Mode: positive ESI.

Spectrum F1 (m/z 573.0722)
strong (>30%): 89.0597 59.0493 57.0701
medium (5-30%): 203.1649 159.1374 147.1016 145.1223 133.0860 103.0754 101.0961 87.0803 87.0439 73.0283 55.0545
Precursor ion composition C22H21O18+; no structure assigned. tR 7.9 min.
Assigned peaks: 55.0545 C4H7+; 57.0701 C4H9+; 59.0493 C3H7O+; 73.0283 C3H5O2+; 87.0439 C4H7O2+; 87.0803 C5H11O+; 89.0597 C4H9O2+; 101.0961 C6H13O+; 103.0754 C5H11O2+; 133.0860 C6H13O3+

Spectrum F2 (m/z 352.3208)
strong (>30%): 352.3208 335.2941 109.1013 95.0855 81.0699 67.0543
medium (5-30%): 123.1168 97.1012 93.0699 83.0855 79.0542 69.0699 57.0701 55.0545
The ion is C22H42NO2+. Class: Fatty Acyls. tR 8.3 min.
Assigned peaks: 55.0545 C4H7+; 57.0701 C4H9+; 67.0543 C5H7+; 69.0699 C5H9+; 79.0542 C6H7+; 81.0699 C6H9+; 83.0855 C6H11+; 93.0699 C7H9+; 95.0855 C7H11+; 97.1012 C7H13+; 109.1013 C8H13+; 123.1168 C9H15+; 335.2941 C22H39O2+ (NH3 lost); 352.3208 C22H42NO2+ (precursor)

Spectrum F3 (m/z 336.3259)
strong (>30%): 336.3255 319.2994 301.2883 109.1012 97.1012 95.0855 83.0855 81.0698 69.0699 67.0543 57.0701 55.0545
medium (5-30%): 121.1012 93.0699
The ion is C22H42NO+. tR 8.7 min.
Assigned peaks: 55.0545 C4H7+; 57.0701 C4H9+; 67.0543 C5H7+; 69.0699 C5H9+; 81.0698 C6H9+; 83.0855 C6H11+; 93.0699 C7H9+; 95.0855 C7H11+; 97.1012 C7H13+; 109.1012 C8H13+; 121.1012 C9H13+; 301.2883 C22H37+ (H2O + NH3 lost); 319.2994 C22H39O+ (NH3 lost); 336.3255 C22H42NO+ (precursor)

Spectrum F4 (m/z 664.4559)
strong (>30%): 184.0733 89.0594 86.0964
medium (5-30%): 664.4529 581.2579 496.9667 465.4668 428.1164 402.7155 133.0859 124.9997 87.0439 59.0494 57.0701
The ion is C34H67NO9P+. Class: Glycerophospholipids. tR 8.7 min.
Assigned peaks: 57.0701 C4H9+; 59.0494 C3H7O+; 86.0964 C5H12N+; 87.0439 C4H7O2+; 124.9997 C2H6O4P+; 184.0733 C5H15NO4P+; 465.4668 C31H61O2+ (C3H6NO7P lost); 664.4529 C34H67NO9P+ (precursor)

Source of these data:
Organism: Mus musculus
Acquired on: Q Exactive
Study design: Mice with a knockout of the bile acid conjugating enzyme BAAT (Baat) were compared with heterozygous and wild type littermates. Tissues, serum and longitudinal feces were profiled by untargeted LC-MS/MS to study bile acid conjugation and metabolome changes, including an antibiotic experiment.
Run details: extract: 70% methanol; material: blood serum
Study: BAAT knockout mouse metabolome
Tags: Mouse, bile acid, BAAT
